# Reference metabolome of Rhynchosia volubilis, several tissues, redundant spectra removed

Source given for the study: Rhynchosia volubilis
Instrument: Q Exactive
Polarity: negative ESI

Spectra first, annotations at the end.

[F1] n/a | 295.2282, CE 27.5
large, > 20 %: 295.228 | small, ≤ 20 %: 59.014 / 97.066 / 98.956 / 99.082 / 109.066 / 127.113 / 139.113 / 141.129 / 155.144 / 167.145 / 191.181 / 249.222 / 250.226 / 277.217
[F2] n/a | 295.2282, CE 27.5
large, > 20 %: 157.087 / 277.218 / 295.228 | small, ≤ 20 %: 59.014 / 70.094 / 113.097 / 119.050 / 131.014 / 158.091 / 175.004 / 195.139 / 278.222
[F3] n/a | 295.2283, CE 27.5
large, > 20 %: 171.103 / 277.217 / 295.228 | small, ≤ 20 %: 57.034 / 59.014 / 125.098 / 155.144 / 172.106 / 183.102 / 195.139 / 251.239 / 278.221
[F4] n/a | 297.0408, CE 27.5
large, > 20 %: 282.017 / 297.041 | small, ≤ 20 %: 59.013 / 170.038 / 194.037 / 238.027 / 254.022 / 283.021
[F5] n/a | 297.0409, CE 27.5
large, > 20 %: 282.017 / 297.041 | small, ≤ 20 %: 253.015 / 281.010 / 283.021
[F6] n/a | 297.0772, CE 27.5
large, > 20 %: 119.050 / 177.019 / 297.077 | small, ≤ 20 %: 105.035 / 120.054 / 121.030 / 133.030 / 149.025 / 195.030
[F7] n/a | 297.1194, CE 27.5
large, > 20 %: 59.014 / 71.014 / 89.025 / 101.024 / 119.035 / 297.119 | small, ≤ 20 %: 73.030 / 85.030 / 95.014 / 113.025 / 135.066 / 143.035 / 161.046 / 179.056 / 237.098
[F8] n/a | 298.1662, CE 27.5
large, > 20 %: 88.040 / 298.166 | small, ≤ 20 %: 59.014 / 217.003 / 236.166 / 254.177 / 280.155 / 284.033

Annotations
F1 (295.2282): C18H32O3, seen as [M-H]-: FA 18:2;O. (fatty acid).
Peak formulas, by exact mass: 295.228 precursor; 277.217 C18H29O2-; 249.222 C17H29O-; 155.144 C10H19O-; 141.129 C9H17O-; 127.113 C8H15O-
F2 (295.2282): Composition C18H31O3-; not identified further. Likely class: Fatty Acyls.
Peak formulas, by exact mass: 295.228 precursor; 277.218 C18H29O2-; 195.139 C12H19O2-; 157.087 C8H13O3-; 119.050 C8H7O-; 59.014 C2H3O2-
F3 (295.2283): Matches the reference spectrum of FA 18:2;O: C18H32O3, ion [M-H]-. Class: fatty acid.
Peak formulas, by exact mass: 295.228 precursor; 277.217 C18H29O2-; 251.239 C17H31O-; 171.103 C9H15O3-; 125.098 C8H13O-; 59.014 C2H3O2-
F4 (297.0408): Ion C16H9O6-, likely [M-H]- of C16H10O6; structure open.
Chance of each structure for C16H10O6 [M-H]-: 1,9-dihydroxy-3-methoxy-[1]benzofuro[3,2-c]chromen-6-one, COc1cc(O)c2c(c1)oc(=O)c1c3ccc(O)cc3oc21 7%; 8,9-dihydroxy-10-methoxy-[1]benzofuro[3,2-c]chromen-6-one, COc1c(O)c(O)cc2c1oc1c3ccccc3oc(=O)c21 6%; none of these 87%
F5 (297.0409): Ion C16H9O6-, likely [M-H]- of C16H10O6; structure open.
Chance of each structure for C16H10O6 [M-H]-: 1,9-dihydroxy-3-methoxy-[1]benzofuro[3,2-c]chromen-6-one, COc1cc(O)c2c(c1)oc(=O)c1c3ccc(O)cc3oc21 7%; 8,9-dihydroxy-10-methoxy-[1]benzofuro[3,2-c]chromen-6-one, COc1c(O)c(O)cc2c1oc1c3ccccc3oc(=O)c21 6%; none of these 87%
F6 (297.0772): Composition C17H13O5-; not identified further.
Peak formulas, by exact mass: 297.077 precursor; 195.030 C9H7O5-; 177.019 C9H5O4-; 149.025 C8H5O3-; 133.030 C8H5O2-; 121.030 C7H5O2-; 119.050 C8H7O-; 105.035 C7H5O-
F7 (297.1194): Composition C11H21O9-; not identified further.
Peak formulas, by exact mass: 297.119 precursor; 237.098 C9H17O7-; 179.056 C6H11O6-; 161.046 C6H9O5-; 143.035 C6H7O4-; 135.066 C5H11O4-; 119.035 C4H7O4-; 113.025 C5H5O3-; 101.024 C4H5O3-; 89.025 C3H5O3-; 85.030 C4H5O2-; 73.030 C3H5O2-; 71.014 C3H3O2-; 59.014 C2H3O2-
F8 (298.1662): Composition C15H24NO5-; not identified further.
Peak formulas, by exact mass: 298.166 precursor; 280.155 C15H22NO4-; 254.177 C14H24NO3-; 236.166 C14H22NO2-; 88.040 C3H6NO2-; 59.014 C2H3O2-
